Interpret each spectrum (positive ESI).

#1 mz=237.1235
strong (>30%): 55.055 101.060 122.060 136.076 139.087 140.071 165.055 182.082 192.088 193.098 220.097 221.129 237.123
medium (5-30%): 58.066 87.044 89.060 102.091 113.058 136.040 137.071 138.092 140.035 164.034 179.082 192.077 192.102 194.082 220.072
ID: Ion formula probably C12H17N2O3+. (p = 0.83). Observed at 28 s.
Assigned peaks: m/z 237.123 C12H17N2O3+ precursor | m/z 220.097 C12H14NO3+ loss of NH3 | m/z 194.082 C10H12NO3+ loss of C2H5N | m/z 193.098 C10H13N2O2+ loss of C2H4O | m/z 192.102 C11H14NO2+ loss of CH3NO | m/z 182.082 C9H12NO3+ loss of C3H5N | m/z 179.082 C9H11N2O2+ loss of C3H6O | m/z 165.055 C9H9O3+ loss of C3H8N2 | m/z 164.034 C8H6NO3+ loss of C4H11N | m/z 140.071 C7H10NO2+ loss of C5H7NO | m/z 140.035 C6H6NO3+ loss of C6H11N | m/z 139.087 C7H11N2O+ loss of C5H6O2 | m/z 138.092 C8H12NO+ loss of C4H5NO2 | m/z 137.071 C7H9N2O+ | m/z 136.076 C8H10NO+ | m/z 136.040 C7H6NO2+ | m/z 122.060 C7H8NO+ | m/z 102.091 C5H12NO+ | m/z 101.060 C5H9O2+ | m/z 87.044 C4H7O2+ | m/z 58.066 C3H8N+ | m/z 55.055 C4H7+

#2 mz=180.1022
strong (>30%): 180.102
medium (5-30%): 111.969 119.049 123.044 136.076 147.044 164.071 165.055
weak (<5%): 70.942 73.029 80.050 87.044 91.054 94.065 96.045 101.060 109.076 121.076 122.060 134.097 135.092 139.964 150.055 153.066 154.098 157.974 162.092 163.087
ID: The ion is C10H14NO2+. (p = 0.98). Observed at 29 s.
Assigned peaks: m/z 180.102 C10H14NO2+ precursor | m/z 164.071 C9H10NO2+ loss of CH4 | m/z 162.092 C10H12NO+ loss of H2O | m/z 150.055 C8H8NO2+ loss of C2H6 | m/z 136.076 C8H10NO+ loss of C2H4O | m/z 134.097 C9H12N+ loss of CH2O2 | m/z 123.044 C7H7O2+ loss of C3H7N | m/z 122.060 C7H8NO+ loss of C3H6O | m/z 119.049 C8H7O+ loss of C2H7NO | m/z 101.060 C5H9O2+ loss of C5H5N | m/z 96.045 C5H6NO+ loss of C5H8O | m/z 94.065 C6H8N+ loss of C4H6O2 | m/z 91.054 C7H7+ loss of C3H7NO2 | m/z 87.044 C4H7O2+ loss of C6H7N | m/z 80.050 C5H6N+ | m/z 73.029 C3H5O2+

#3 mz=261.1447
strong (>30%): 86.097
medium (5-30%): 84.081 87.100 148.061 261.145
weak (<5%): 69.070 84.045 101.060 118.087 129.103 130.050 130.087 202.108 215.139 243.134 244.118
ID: Leu-Glu, C11H20N2O5, [M+H]+, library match (level 2). SMILES CC(C)CC(N)C(=O)NC(CCC(=O)O)C(=O)O Isomers are not excluded. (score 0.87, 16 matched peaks). Observed at 23 s.
Assigned peaks: m/z 261.145 C11H21N2O5+ precursor | m/z 243.134 C11H19N2O4+ loss of H2O | m/z 215.139 C10H19N2O3+ loss of CH2O2 | m/z 148.061 C5H10NO4+ | m/z 130.087 C6H12NO2+ | m/z 130.050 C5H8NO3+ | m/z 129.103 C6H13N2O+ | m/z 118.087 C5H12NO2+ | m/z 86.097 C5H12N+ | m/z 84.081 C5H10N+ | m/z 84.045 C4H6NO+ | m/z 69.070 C5H9+

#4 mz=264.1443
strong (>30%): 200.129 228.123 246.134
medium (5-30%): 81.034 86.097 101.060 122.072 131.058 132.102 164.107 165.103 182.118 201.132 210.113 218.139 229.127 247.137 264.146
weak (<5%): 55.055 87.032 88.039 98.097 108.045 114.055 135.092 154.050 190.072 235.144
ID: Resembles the [M+H]+ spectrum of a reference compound (CC(C)CC(NC(C=O)C(O)C(O)C(O)CO)C(=O)O, m/z 294.1547); the precursor differs by -CH2O. Ion C11H22NO6+, neutral C11H21NO6. The link is tentative. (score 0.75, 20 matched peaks). Observed at 22 s.
Assigned peaks: m/z 264.146 C11H22NO6+ precursor | m/z 246.134 C11H20NO5+ loss of H2O | m/z 228.123 C11H18NO4+ loss of 2 H2O | m/z 218.139 C10H20NO4+ loss of CH2O2 | m/z 210.113 C11H16NO3+ loss of 3 H2O | m/z 200.129 C10H18NO3+ loss of CH2O2 + H2O | m/z 190.072 C7H12NO5+ loss of C4H10O | m/z 182.118 C10H16NO2+ loss of CH6O4 | m/z 164.107 C10H14NO+ | m/z 132.102 C6H14NO2+ | m/z 114.055 C5H8NO2+ | m/z 98.097 C6H12N+ | m/z 88.039 C3H6NO2+ | m/z 86.097 C5H12N+

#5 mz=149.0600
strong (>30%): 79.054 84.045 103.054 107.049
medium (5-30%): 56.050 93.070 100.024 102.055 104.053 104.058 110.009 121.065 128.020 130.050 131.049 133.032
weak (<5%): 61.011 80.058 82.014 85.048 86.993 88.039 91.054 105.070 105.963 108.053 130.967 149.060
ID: C9H9O2+; most likely C9H8O2 as [M+H]+. No structure assigned. (p = 0.99). Observed at 32 s.
Assigned peaks: m/z 149.060 C9H9O2+ precursor | m/z 131.049 C9H7O+ loss of H2O | m/z 121.065 C8H9O+ loss of CO | m/z 107.049 C7H7O+ loss of C2H2O | m/z 103.054 C8H7+ loss of CH2O2 | m/z 93.070 C7H9+ loss of C2O2 | m/z 79.054 C6H7+ loss of C3H2O2

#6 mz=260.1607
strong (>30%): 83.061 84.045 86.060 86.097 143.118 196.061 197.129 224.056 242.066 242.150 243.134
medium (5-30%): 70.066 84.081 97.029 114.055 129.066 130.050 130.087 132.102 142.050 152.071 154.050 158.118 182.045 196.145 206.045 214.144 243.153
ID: C11H22N3O4+; most likely C11H21N3O4 as [M+H]+. No structure assigned. Class: Carboxylic acids and derivatives. (p = 0.99). Observed at 34 s.
Assigned peaks: m/z 243.134 C11H19N2O4+ loss of NH3 | m/z 242.150 C11H20N3O3+ loss of H2O | m/z 197.129 C10H17N2O2+ loss of CH5NO2 | m/z 196.145 C10H18N3O+ loss of CH2O2 + H2O | m/z 158.118 C8H16NO2+ | m/z 152.071 C8H10NO2+ | m/z 143.118 C7H15N2O+ | m/z 142.050 C6H8NO3+ | m/z 132.102 C6H14NO2+ | m/z 130.087 C6H12NO2+ | m/z 130.050 C5H8NO3+ | m/z 129.066 C5H9N2O2+ | m/z 114.055 C5H8NO2+ | m/z 97.029 C5H5O2+ | m/z 86.097 C5H12N+ | m/z 86.060 C4H8NO+ | m/z 84.081 C5H10N+ | m/z 84.045 C4H6NO+ | m/z 83.061 C4H7N2+ | m/z 70.066 C4H8N+

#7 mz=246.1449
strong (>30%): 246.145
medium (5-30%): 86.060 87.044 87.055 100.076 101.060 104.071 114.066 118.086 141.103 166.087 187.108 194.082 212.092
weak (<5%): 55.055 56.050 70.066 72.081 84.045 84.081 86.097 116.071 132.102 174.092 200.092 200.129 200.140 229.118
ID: C10H20N3O4+; most likely C10H19N3O4 as [M+H]+. No structure assigned. Class: Carboxylic acids and derivatives. (p = 0.97). Observed at 34 s.
Chance of each structure for C10H19N3O4 [M+H]+: 0.06 Asparaginyl-Isoleucine, CCC(C)C(NC(=O)C(N)CC(N)=O)C(=O)O | 0.05 Asn-Leu, CC(C)CC(NC(=O)C(N)CC(N)=O)C(=O)O | 0.89 something else
Assigned peaks: m/z 246.145 C10H20N3O4+ precursor | m/z 229.118 C10H17N2O4+ loss of NH3 | m/z 200.140 C9H18N3O2+ loss of CH2O2 | m/z 200.092 C9H14NO4+ loss of CH6N2 | m/z 187.108 C8H15N2O3+ loss of C2H5NO | m/z 166.087 C9H12NO2+ loss of CH8N2O2 | m/z 141.103 C7H13N2O+ | m/z 132.102 C6H14NO2+ | m/z 118.086 C5H12NO2+ | m/z 114.066 C4H8N3O+ | m/z 104.071 C4H10NO2+ | m/z 101.060 C5H9O2+ | m/z 100.076 C5H10NO+ | m/z 87.055 C3H7N2O+ | m/z 87.044 C4H7O2+ | m/z 86.097 C5H12N+ | m/z 86.060 C4H8NO+ | m/z 84.081 C5H10N+ | m/z 84.045 C4H6NO+ | m/z 72.081 C4H10N+ | m/z 70.066 C4H8N+ | m/z 56.050 C3H6N+ | m/z 55.055 C4H7+

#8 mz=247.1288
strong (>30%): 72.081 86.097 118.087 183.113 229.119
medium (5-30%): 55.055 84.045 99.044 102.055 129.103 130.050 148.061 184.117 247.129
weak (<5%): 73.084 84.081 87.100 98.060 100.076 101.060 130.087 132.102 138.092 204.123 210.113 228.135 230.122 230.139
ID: C10H19N2O5+; most likely C10H18N2O5 as [M+H]+. No structure assigned. Class: Carboxylic acids and derivatives. (p = 0.99). Observed at 21 s.
Chance of each structure for C10H18N2O5 [M+H]+: 0.49 H-glu-val-oh, CC(C)C(NC(=O)C(N)CCC(=O)O)C(=O)O | 0.09 gamma-glutamylvaline, CC(C)C(NC(=O)CCC(N)C(=O)O)C(=O)O | 0.42 something else
Assigned peaks: m/z 247.129 C10H19N2O5+ precursor | m/z 229.119 C10H17N2O4+ loss of H2O | m/z 183.113 C9H15N2O2+ loss of CH2O2 + H2O | m/z 148.061 C5H10NO4+ loss of C5H9NO | m/z 130.087 C6H12NO2+ | m/z 130.050 C5H8NO3+ | m/z 129.103 C6H13N2O+ | m/z 118.087 C5H12NO2+ | m/z 102.055 C4H8NO2+ | m/z 101.060 C5H9O2+ | m/z 100.076 C5H10NO+ | m/z 99.044 C5H7O2+ | m/z 98.060 C5H8NO+ | m/z 86.097 C5H12N+ | m/z 84.081 C5H10N+ | m/z 84.045 C4H6NO+ | m/z 72.081 C4H10N+ | m/z 55.055 C4H7+

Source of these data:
Sample origin: Homo sapiens
Instrument: Q Exactive
Study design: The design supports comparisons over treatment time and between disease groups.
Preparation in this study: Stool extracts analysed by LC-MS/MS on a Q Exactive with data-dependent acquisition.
Sample metadata: material: feces; clinical group: inflammatory bowel disease; time: week 2
Dataset: Untargeted Metabolomics Samples UCSD
Tags: untargeted metabolomics, LCMS
Repository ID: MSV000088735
